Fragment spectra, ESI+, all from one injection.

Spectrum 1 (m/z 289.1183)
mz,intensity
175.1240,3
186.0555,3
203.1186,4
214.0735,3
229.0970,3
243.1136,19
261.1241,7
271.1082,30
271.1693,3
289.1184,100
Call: C15H17N2O4+; most likely C15H16N2O4 as [M+H]+. No structure assigned. RT = 7.5 min.
Peak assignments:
m/z 175.1240 C11H15N2+
m/z 186.0555 C11H8NO2+
m/z 203.1186 C12H15N2O+ (C3H2O3 lost)
m/z 229.0970 C13H13N2O2+ (C2H4O2 lost)
m/z 243.1136 C14H15N2O2+ (CH2O2 lost)
m/z 261.1241 C14H17N2O3+ (CO lost)
m/z 271.1082 C15H15N2O3+ (H2O lost)
m/z 289.1184 C15H17N2O4+ precursor

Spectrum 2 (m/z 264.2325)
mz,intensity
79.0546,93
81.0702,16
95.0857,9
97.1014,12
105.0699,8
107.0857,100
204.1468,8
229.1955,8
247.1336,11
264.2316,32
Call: The ion is C17H30NO+. RT = 7.5 min.
Peak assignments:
m/z 79.0546 C6H7+
m/z 81.0702 C6H9+
m/z 95.0857 C7H11+
m/z 97.1014 C7H13+
m/z 105.0699 C8H9+
m/z 107.0857 C8H11+
m/z 229.1955 C17H25+ (H2O + NH3 lost)
m/z 264.2316 C17H30NO+ precursor

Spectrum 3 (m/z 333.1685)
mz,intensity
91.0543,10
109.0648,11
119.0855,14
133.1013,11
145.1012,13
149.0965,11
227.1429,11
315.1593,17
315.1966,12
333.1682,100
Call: The ion is C19H25O5+. RT = 7.6 min.
Peak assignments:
m/z 91.0543 C7H7+
m/z 109.0648 C7H9O+
m/z 119.0855 C9H11+
m/z 133.1013 C10H13+
m/z 145.1012 C11H13+
m/z 149.0965 C10H13O+
m/z 227.1429 C16H19O+
m/z 315.1593 C19H23O4+ (H2O lost)
m/z 333.1682 C19H25O5+ precursor

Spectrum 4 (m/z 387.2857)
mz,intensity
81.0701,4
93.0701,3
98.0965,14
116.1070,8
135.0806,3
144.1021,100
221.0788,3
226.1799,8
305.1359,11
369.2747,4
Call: Best ion formula, uncertain: C20H39N2O5+. RT = 7.6 min.
Peak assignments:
m/z 98.0965 C6H12N+
m/z 116.1070 C6H14NO+
m/z 144.1021 C7H14NO2+
m/z 226.1799 C13H24NO2+
m/z 369.2747 C20H37N2O4+ (H2O lost)

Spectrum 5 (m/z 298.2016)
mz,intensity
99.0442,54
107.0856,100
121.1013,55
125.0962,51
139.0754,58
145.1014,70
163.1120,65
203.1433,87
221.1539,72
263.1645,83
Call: The ion is C16H28NO4+. RT = 7.6 min.
Peak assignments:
m/z 99.0442 C5H7O2+
m/z 107.0856 C8H11+
m/z 121.1013 C9H13+
m/z 125.0962 C8H13O+
m/z 139.0754 C8H11O2+
m/z 145.1014 C11H13+
m/z 163.1120 C11H15O+
m/z 203.1433 C14H19O+ (C2H9NO3 lost)
m/z 221.1539 C14H21O2+ (C2H7NO2 lost)
m/z 263.1645 C16H23O3+ (H2O + NH3 lost)

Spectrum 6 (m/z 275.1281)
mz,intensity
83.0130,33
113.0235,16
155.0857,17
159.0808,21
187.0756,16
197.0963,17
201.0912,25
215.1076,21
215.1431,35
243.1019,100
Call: The ion is C16H19O4+. RT = 7.7 min.
Peak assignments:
m/z 83.0130 C4H3O2+
m/z 113.0235 C5H5O3+
m/z 155.0857 C12H11+
m/z 159.0808 C11H11O+
m/z 187.0756 C12H11O2+ (C4H8O2 lost)
m/z 197.0963 C14H13O+ (C2H6O3 lost)
m/z 201.0912 C13H13O2+ (C3H6O2 lost)
m/z 215.1076 C14H15O2+ (C2H4O2 lost)
m/z 243.1019 C15H15O3+ (CH4O lost)

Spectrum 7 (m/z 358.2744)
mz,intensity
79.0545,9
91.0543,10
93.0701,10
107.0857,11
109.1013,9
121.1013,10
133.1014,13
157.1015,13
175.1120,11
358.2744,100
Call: The ion is C23H36NO2+. RT = 7.8 min.
Peak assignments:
m/z 79.0545 C6H7+
m/z 91.0543 C7H7+
m/z 93.0701 C7H9+
m/z 107.0857 C8H11+
m/z 109.1013 C8H13+
m/z 121.1013 C9H13+
m/z 133.1014 C10H13+
m/z 157.1015 C12H13+
m/z 175.1120 C12H15O+
m/z 358.2744 C23H36NO2+ precursor

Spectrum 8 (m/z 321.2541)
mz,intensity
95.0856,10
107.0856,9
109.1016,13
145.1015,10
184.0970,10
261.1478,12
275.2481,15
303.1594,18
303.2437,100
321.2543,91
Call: The ion is C19H33N2O2+. RT = 7.8 min.
Peak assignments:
m/z 95.0856 C7H11+
m/z 107.0856 C8H11+
m/z 109.1016 C8H13+
m/z 145.1015 C11H13+
m/z 275.2481 C18H31N2+ (CH2O2 lost)
m/z 303.2437 C19H31N2O+ (H2O lost)
m/z 321.2543 C19H33N2O2+ precursor

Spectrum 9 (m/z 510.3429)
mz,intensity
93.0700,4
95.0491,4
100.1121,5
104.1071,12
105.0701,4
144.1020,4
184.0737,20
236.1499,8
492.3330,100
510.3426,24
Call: C28H48NO7+; most likely C28H47NO7 as [M+H]+. No structure assigned. RT = 7.9 min.
Peak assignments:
m/z 93.0700 C7H9+
m/z 95.0491 C6H7O+
m/z 100.1121 C6H14N+
m/z 104.1071 C5H14NO+
m/z 105.0701 C8H9+
m/z 144.1020 C7H14NO2+
m/z 184.0737 C9H12O4+•
m/z 236.1499 C10H22NO5+
m/z 492.3330 C28H46NO6+ (H2O lost)
m/z 510.3426 C28H48NO7+ precursor

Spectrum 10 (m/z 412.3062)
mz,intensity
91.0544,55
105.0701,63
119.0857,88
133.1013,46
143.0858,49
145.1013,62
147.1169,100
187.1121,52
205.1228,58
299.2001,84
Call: C23H42NO5+; most likely C23H38O5 as [M+NH4]+. No structure assigned. RT = 8.0 min.
Peak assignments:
m/z 91.0544 C7H7+
m/z 105.0701 C8H9+
m/z 119.0857 C9H11+
m/z 133.1013 C10H13+
m/z 143.0858 C11H11+
m/z 145.1013 C11H13+
m/z 147.1169 C11H15+
m/z 187.1121 C13H15O+
m/z 205.1228 C13H17O2+
m/z 299.2001 C20H27O2+

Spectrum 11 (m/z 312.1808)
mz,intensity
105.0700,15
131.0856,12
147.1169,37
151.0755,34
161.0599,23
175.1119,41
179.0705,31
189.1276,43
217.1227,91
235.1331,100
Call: The ion is C16H26NO5+. RT = 8.0 min.
Peak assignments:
m/z 105.0700 C8H9+
m/z 131.0856 C10H11+
m/z 147.1169 C11H15+
m/z 151.0755 C9H11O2+
m/z 161.0599 C10H9O2+
m/z 175.1119 C12H15O+
m/z 179.0705 C10H11O3+
m/z 189.1276 C13H17O+
m/z 217.1227 C14H17O2+ (C2H9NO3 lost)
m/z 235.1331 C14H19O3+ (C2H7NO2 lost)

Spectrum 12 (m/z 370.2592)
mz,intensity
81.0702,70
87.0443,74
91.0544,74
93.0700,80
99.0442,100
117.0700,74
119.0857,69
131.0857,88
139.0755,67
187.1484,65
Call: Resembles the [M+NH4]+ spectrum of cholic acid (CC(CCC(=O)O)C1CCC2C3C(O)CC4CC(O)CCC4(C)C3CC(O)C12C, m/z 426.3214); the precursor differs by -C4H8. So [M+NH4]+ of C20H32O5. The formula is firmer than the structure. RT = 8.0 min.
Peak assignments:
m/z 81.0702 C6H9+
m/z 91.0544 C7H7+
m/z 93.0700 C7H9+
m/z 99.0442 C5H7O2+
m/z 117.0700 C9H9+
m/z 119.0857 C9H11+
m/z 131.0857 C10H11+
m/z 187.1484 C14H19+

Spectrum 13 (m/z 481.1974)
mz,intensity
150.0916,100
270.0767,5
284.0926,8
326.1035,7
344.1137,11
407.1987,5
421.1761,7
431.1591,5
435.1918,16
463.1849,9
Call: C26H29N2O7+; most likely C26H28N2O7 as [M+H]+. No structure assigned. RT = 8.1 min.
Peak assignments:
m/z 150.0916 C9H12NO+
m/z 270.0767 C15H12NO4+
m/z 284.0926 C16H14NO4+
m/z 326.1035 C18H16NO5+
m/z 344.1137 C18H18NO6+
m/z 421.1761 C24H25N2O5+ (C2H4O2 lost)
m/z 435.1918 C25H27N2O5+ (CH2O2 lost)

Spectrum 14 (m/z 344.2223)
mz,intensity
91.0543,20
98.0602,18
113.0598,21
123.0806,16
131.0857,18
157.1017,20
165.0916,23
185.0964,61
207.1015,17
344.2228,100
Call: The ion is C21H30NO3+. RT = 8.1 min.
Peak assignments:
m/z 91.0543 C7H7+
m/z 98.0602 C5H8NO+
m/z 113.0598 C6H9O2+
m/z 123.0806 C8H11O+
m/z 131.0857 C10H11+
m/z 157.1017 C12H13+
m/z 165.0916 C10H13O2+
m/z 185.0964 C13H13O+
m/z 207.1015 C12H15O3+
m/z 344.2228 C21H30NO3+ precursor

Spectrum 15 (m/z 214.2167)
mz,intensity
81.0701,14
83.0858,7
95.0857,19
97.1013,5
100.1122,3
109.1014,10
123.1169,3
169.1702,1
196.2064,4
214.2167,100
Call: C13H28NO+; most likely C13H27NO as [M+H]+. No structure assigned. RT = 8.2 min.
Peak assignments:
m/z 81.0701 C6H9+
m/z 83.0858 C6H11+
m/z 95.0857 C7H11+
m/z 97.1013 C7H13+
m/z 100.1122 C6H14N+
m/z 109.1014 C8H13+
m/z 196.2064 C13H26N+ (H2O lost)
m/z 214.2167 C13H28NO+ precursor
Structure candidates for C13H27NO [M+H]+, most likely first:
2-aminotridec-4-en-1-ol, CCCCCCCCC=CCC(N)CO 0.23
13-aminotridecan-2-one, CC(=O)CCCCCCCCCCCN 0.13
11-(oxiran-2-yl)undecan-1-amine, NCCCCCCCCCCCC1CO1 0.08
other 0.56

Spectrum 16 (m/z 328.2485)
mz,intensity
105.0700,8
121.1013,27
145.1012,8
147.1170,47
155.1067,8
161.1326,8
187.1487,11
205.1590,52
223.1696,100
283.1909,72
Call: C18H34NO4+; most likely C18H30O4 as [M+NH4]+. No structure assigned. RT = 8.2 min.
Peak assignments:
m/z 105.0700 C8H9+
m/z 121.1013 C9H13+
m/z 145.1012 C11H13+
m/z 147.1170 C11H15+
m/z 155.1067 C9H15O2+
m/z 161.1326 C12H17+
m/z 223.1696 C14H23O2+
m/z 283.1909 C16H27O4+ (C2H7N lost)

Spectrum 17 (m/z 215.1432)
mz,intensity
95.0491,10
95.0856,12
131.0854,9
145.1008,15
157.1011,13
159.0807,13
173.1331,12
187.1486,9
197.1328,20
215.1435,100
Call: The ion is C15H19O+. Likely class: Prenol lipids. RT = 8.2 min.
Peak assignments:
m/z 95.0491 C6H7O+
m/z 95.0856 C7H11+
m/z 131.0854 C10H11+ (C5H8O lost)
m/z 145.1008 C11H13+ (C4H6O lost)
m/z 157.1011 C12H13+ (C3H6O lost)
m/z 159.0807 C11H11O+ (C4H8 lost)
m/z 173.1331 C13H17+ (C2H2O lost)
m/z 187.1486 C14H19+ (CO lost)
m/z 197.1328 C15H17+ (H2O lost)
m/z 215.1435 C15H19O+ precursor

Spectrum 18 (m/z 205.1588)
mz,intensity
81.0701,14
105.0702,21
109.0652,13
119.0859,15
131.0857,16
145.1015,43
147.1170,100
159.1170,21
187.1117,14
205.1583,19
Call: The ion is C14H21O+. May be an in-source fragment of scan 16. RT = 8.2 min.
Peak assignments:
m/z 81.0701 C6H9+
m/z 105.0702 C8H9+
m/z 109.0652 C7H9O+ (C7H12 lost)
m/z 119.0859 C9H11+ (C5H10O lost)
m/z 131.0857 C10H11+ (C4H10O lost)
m/z 145.1015 C11H13+ (C3H8O lost)
m/z 147.1170 C11H15+ (C3H6O lost)
m/z 159.1170 C12H15+ (C2H6O lost)
m/z 205.1583 C14H21O+ precursor

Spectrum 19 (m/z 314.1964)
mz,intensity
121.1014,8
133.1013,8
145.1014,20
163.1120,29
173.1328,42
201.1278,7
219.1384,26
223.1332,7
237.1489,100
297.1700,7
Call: The ion is C16H28NO5+. RT = 8.2 min.
Peak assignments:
m/z 121.1014 C9H13+
m/z 133.1013 C10H13+
m/z 145.1014 C11H13+
m/z 163.1120 C11H15O+
m/z 173.1328 C13H17+
m/z 201.1278 C14H17O+
m/z 219.1384 C14H19O2+ (C2H9NO3 lost)
m/z 223.1332 C13H19O3+ (C3H9NO2 lost)
m/z 237.1489 C14H21O3+ (C2H7NO2 lost)
m/z 297.1700 C16H25O5+ (NH3 lost)

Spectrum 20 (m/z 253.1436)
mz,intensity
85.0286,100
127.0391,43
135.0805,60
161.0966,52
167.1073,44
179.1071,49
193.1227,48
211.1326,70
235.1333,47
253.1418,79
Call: Unknown. RT = 8.3 min

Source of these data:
Source given for the study: Ocean Environmental Samples
MS platform: Q Exactive
Method: Q Exactive
Title: 220420 EcoHABMBARI0421 EnvMetabOrbi
